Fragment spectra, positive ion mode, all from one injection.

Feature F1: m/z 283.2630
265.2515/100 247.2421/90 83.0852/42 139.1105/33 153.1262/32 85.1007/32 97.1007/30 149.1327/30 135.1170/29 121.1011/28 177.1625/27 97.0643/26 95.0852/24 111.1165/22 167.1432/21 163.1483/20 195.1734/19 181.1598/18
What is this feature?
Fragments: 265.2515 C18H33O+, 247.2421 C18H31+. Composition C18H35O2+; not identified further. Retention 6.5 min.

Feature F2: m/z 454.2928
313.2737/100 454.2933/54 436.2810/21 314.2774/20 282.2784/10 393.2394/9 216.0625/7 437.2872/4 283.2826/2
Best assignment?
Fragment formulas: 436.2810 C21H43NO6P+, 393.2394 C19H38O6P+, 313.2737 C19H37O3+, 282.2784 C18H36NO+. [M+H]+ of LPE 16:0, C21H44NO7P (rule-based lipid annotation). The spectrum gives chain length, not branching or attachment site. Retention 5.8 min.

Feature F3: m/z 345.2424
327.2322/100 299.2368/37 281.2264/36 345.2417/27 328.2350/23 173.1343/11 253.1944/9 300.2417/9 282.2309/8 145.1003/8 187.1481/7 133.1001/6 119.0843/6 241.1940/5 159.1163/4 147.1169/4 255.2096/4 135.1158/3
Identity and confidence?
Assigned ions: 327.2322 C22H31O2+, 299.2368 C21H31O+, 281.2264 C21H29+, 253.1944 C19H25+, 187.1481 C14H19+, 145.1003 C11H13+. Composition C22H33O3+; not identified further. Retention 6.1 min.

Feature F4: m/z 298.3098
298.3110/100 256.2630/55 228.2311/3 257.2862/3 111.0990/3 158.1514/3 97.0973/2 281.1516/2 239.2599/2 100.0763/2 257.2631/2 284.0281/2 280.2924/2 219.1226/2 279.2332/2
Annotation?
Fragment formulas: 256.2630 C16H34NO+, 228.2311 C14H30NO+. Likely formula C19H39NO ([M+H]+, ion C19H40NO+). Retention 7.9 min.
Structure candidates for C19H39NO [M+H]+, most likely first: Hexadecanoic acid propylamide, CCCCCCCCCCCCCCCC(=O)NCCC: 0.14 | Palmitoylisopropylamide, CCCCCCCCCCCCCCCC(=O)NC(C)C: 0.04 | not listed: 0.82

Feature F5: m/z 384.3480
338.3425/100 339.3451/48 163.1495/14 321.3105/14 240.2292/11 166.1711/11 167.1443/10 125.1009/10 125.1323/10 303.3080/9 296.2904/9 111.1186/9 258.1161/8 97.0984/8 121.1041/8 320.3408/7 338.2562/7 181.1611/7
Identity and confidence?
Main product ions: 338.3425 C22H44NO+, 125.1323 C9H17+. Composition C23H46NO3+; not identified further. Retention 7.7 min.

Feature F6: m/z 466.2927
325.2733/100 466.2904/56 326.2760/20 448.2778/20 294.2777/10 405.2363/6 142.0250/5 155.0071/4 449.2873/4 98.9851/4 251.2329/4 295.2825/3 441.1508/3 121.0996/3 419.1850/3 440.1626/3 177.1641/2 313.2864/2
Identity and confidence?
Peaks explained: 325.2733 C20H37O3+, 294.2777 C19H36NO+. [M+H]+ of LPE 17:1, C22H44NO7P (rule-based lipid annotation). Retention 5.7 min.

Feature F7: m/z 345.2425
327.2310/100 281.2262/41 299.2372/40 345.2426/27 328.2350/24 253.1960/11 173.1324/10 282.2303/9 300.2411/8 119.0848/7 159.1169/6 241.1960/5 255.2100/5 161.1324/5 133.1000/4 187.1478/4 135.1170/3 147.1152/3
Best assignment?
Fragment formulas: 327.2310 C22H31O2+, 281.2262 C21H29+. Composition C22H33O3+; not identified further. Retention 6.1 min.

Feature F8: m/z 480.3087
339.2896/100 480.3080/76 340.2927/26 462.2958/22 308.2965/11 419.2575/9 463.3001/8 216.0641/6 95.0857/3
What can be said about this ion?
Peaks explained: 462.2958 C23H45NO6P+, 419.2575 C21H40O6P+, 339.2896 C21H39O3+. Lipid: LPE 18:1 (C23H46NO7P, [M+H]+). Retention 5.9 min.

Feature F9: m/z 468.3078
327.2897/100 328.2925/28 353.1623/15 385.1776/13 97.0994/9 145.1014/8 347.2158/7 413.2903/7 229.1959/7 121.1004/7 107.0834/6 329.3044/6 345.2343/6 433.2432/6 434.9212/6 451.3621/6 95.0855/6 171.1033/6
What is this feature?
Peaks explained: 327.2897 C20H39O3+, 145.1014 C11H13+. Level 3: LPE 17:0 | C22H46NO7P | [M+H]+. The spectrum gives chain length, not branching or attachment site. Retention 6.0 min.

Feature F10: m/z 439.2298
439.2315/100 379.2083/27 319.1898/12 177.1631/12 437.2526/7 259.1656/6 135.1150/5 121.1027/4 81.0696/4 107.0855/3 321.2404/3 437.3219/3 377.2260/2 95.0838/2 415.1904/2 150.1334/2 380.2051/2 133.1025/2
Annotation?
Assigned ions: 379.2083 C19H32NaO6+, 319.1898 C19H27O4+. Likely formula C21H36O8 ([M+Na]+, ion C21H36NaO8+). Class: Carboxylic acids and derivatives. Retention 5.7 min.

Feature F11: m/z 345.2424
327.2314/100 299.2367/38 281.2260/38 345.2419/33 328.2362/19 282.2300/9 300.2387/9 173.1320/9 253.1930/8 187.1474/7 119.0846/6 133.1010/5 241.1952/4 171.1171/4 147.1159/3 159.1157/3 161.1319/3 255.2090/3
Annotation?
Fragment formulas: 327.2314 C22H31O2+, 299.2367 C21H31O+, 281.2260 C21H29+, 187.1474 C14H19+. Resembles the [M+H-H2O]+ spectrum of 9-hydroxy-7-(2-hydroxypropan-2-yl)-1,4a-dimethyl-2,3,4,9,10,10a-hexahydrophenanthrene-1-carboxylic acid (CC(C)(O)c1ccc2c(c1)C(O)CC1C(C)(C(=O)O)CCCC21C, m/z 315.1955); the precursor differs by +C2H6. (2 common, 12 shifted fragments) Ion formula C22H33O3+. Treat the relationship as a lead only. Retention 6.1 min.

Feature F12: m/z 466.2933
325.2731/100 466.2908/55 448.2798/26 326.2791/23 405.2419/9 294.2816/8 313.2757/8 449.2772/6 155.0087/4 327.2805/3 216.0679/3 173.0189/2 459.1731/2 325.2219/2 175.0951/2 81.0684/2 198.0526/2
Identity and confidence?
Assigned ions: 448.2798 C22H43NO6P+, 325.2731 C20H37O3+. Fragments are those of a lysophosphatidylethanolamine. Mass fits LPE 17:1, C22H44NO7P, as [M+H]+. Retention 5.7 min.

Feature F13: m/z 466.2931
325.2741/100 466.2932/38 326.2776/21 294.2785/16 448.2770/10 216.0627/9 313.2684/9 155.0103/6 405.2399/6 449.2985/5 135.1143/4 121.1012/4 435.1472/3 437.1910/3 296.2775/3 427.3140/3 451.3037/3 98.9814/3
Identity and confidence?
Fragments: 325.2741 C20H37O3+, 294.2785 C19H36NO+. [M+H]+ of LPE 17:1, C22H44NO7P (rule-based lipid annotation). Double-bond position and branching are not determined. Retention 5.7 min.

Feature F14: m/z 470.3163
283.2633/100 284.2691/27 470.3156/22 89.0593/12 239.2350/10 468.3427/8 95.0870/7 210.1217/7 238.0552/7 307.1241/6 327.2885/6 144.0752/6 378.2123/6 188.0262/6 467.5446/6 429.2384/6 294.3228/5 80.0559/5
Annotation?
Not annotated. Retention 7.4 min.

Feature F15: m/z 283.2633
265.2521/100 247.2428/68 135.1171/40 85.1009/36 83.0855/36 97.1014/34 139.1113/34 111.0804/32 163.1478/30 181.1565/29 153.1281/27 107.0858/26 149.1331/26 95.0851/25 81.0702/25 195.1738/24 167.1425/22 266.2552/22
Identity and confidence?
Peaks explained: 265.2521 C18H33O+, 247.2428 C18H31+. Composition C18H35O2+; not identified further. Retention 6.5 min.

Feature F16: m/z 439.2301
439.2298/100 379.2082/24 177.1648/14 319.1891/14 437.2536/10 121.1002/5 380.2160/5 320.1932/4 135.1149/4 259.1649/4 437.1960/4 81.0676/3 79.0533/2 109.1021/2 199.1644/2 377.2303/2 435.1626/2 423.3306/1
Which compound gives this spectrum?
Fragment formulas: 379.2082 C19H32NaO6+, 259.1649 C15H24NaO2+, 121.1002 C9H13+, 79.0533 C6H7+. Likely formula C21H36O8 ([M+Na]+, ion C21H36NaO8+). Class: Carboxylic acids and derivatives. Retention 5.7 min.

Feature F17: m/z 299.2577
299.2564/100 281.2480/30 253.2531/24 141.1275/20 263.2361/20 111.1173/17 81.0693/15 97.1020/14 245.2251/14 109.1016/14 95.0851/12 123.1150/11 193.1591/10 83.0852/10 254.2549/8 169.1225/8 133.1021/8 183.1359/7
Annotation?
Assigned ions: 281.2480 C18H33O2+, 263.2361 C18H31O+, 253.2531 C17H33O+, 141.1275 C9H17O+. Composition C18H35O3+; not identified further. Retention 6.6 min.

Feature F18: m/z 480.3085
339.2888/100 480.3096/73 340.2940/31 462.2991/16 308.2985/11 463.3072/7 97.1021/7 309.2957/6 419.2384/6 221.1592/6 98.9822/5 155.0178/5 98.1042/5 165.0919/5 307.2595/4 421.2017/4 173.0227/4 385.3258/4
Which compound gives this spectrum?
Fragments: 462.2991 C23H45NO6P+, 339.2888 C21H39O3+. Fragments are those of a lysophosphatidylethanolamine. Mass fits LPE 18:1, C23H46NO7P, as [M+H]+. Double-bond position and branching are not determined. Retention 6.0 min.

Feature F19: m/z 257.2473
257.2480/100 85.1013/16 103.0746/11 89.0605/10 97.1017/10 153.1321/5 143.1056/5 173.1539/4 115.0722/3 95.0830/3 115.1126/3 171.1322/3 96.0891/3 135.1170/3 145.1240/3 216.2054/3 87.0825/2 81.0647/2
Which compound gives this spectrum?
Assigned ions: 143.1056 C8H15O2+, 103.0746 C5H11O2+, 97.1017 C7H13+, 85.1013 C6H13+. Likely formula C16H32O2 ([M+H]+, ion C16H33O2+). Class: Fatty Acyls. Retention 7.6 min.
Structure candidates for C16H32O2 [M+H]+, most likely first: Methyl pentadecanoate, CCCCCCCCCCCCCCC(=O)OC: 0.08 | Ethyl myristate, CCCCCCCCCCCCCC(=O)OCC: 0.06 | Palmitic acid, CCCCCCCCCCCCCCCC(=O)O: 0.05 | not listed: 0.81

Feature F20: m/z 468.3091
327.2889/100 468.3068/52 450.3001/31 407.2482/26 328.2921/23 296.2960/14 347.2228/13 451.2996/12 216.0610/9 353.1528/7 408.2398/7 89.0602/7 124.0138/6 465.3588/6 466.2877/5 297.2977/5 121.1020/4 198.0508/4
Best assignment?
Fragments: 327.2889 C20H39O3+, 296.2960 C19H38NO+, 89.0602 C4H9O2+. Lipid: LPE 17:0 (C22H46NO7P, [M+H]+). The spectrum gives chain length, not branching or attachment site. Retention 6.1 min.

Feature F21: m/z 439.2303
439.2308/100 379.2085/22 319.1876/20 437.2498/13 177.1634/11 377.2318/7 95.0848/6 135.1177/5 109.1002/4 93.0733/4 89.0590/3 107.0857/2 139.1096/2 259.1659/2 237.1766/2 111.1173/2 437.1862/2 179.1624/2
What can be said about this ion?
Peaks explained: 319.1876 C17H28NaO4+, 177.1634 C13H21+, 109.1002 C8H13+, 107.0857 C8H11+, 95.0848 C7H11+, 89.0590 C4H9O2+. Likely formula C21H36O8 ([M+Na]+, ion C21H36NaO8+). Class: Carboxylic acids and derivatives. Retention 5.7 min.

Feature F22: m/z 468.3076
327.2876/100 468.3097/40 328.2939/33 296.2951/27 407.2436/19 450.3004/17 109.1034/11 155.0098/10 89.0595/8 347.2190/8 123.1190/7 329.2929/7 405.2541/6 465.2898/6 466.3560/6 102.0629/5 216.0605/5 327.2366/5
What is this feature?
Peaks explained: 327.2876 C20H39O3+, 296.2951 C19H38NO+. [M+H]+ of LPE 17:0, C22H46NO7P (rule-based lipid annotation). Branching and the place of the chain on the backbone are not determined. Retention 6.1 min.

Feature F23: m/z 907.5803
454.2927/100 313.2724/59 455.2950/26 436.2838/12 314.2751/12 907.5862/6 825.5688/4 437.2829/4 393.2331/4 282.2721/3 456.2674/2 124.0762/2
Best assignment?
Composition C42H89N2O14P2+; not identified further. Class: Glycerophospholipids. Retention 5.8 min.

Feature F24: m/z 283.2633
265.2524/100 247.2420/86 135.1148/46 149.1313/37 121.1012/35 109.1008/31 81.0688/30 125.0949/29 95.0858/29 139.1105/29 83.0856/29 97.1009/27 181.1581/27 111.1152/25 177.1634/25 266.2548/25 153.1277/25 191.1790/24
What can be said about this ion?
Assigned ions: 265.2524 C18H33O+, 247.2420 C18H31+, 149.1313 C11H17+, 121.1012 C9H13+, 109.1008 C8H13+, 81.0688 C6H9+. Composition C18H35O2+; not identified further. Retention 6.4 min.

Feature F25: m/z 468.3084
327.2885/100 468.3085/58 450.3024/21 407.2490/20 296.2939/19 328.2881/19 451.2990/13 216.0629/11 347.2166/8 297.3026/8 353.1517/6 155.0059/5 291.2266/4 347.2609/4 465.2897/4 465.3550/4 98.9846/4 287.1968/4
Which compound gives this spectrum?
Peaks explained: 327.2885 C20H39O3+, 296.2939 C19H38NO+, 216.0629 C5H15NO6P+. [M+H]+ of LPE 17:0, C22H46NO7P (rule-based lipid annotation). The spectrum gives chain length, not branching or attachment site. Retention 6.1 min.

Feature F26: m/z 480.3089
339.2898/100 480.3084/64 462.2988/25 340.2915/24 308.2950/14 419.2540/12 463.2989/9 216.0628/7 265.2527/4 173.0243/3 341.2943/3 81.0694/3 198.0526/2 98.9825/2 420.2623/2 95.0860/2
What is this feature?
Assigned ions: 462.2988 C23H45NO6P+, 419.2540 C21H40O6P+, 339.2898 C21H39O3+, 308.2950 C20H38NO+. Fragments are those of a lysophosphatidylethanolamine. Mass fits LPE 18:1, C23H46NO7P, as [M+H]+. Double-bond position and branching are not determined. Retention 5.9 min.

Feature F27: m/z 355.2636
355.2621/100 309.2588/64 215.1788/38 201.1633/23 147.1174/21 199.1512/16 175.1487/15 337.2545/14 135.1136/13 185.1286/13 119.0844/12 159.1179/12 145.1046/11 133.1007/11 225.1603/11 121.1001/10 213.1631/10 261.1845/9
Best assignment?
Assigned ions: 309.2588 C23H33+, 215.1788 C16H23+, 201.1633 C15H21+, 147.1174 C11H15+. Composition C24H35O2+; not identified further. Class: Steroids and steroid derivatives. Retention 6.6 min.

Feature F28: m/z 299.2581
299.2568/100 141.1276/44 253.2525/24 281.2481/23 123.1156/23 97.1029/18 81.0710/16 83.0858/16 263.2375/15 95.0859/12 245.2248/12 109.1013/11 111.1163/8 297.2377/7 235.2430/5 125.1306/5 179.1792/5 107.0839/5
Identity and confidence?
Peaks explained: 281.2481 C18H33O2+, 253.2525 C17H33O+, 141.1276 C9H17O+, 123.1156 C9H15+. Composition C18H35O3+; not identified further. Retention 6.6 min.

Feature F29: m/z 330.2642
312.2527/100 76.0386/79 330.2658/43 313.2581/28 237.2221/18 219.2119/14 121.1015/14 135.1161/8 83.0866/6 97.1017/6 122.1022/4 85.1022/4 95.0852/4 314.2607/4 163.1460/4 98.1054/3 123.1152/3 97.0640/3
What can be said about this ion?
Neutral losses: H2O (water) to 312.2527. Level 2: 3-hydroxyhexadecanoyl glycine | C18H35NO4 | [M+H]+ | CCCCCCCCCCCCCC(O)CC(=O)NCC(=O)O The spectrum does not place double bonds or branches. Retention 6.1 min.

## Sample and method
Organism: Homo sapiens
MS platform: maXis impact HD
Method: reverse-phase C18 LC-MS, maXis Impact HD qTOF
Extract: 90% ethanol-water
Material: stool (fecal swab)
Study: American Gut Phase 1 - Metabolomics
MassIVE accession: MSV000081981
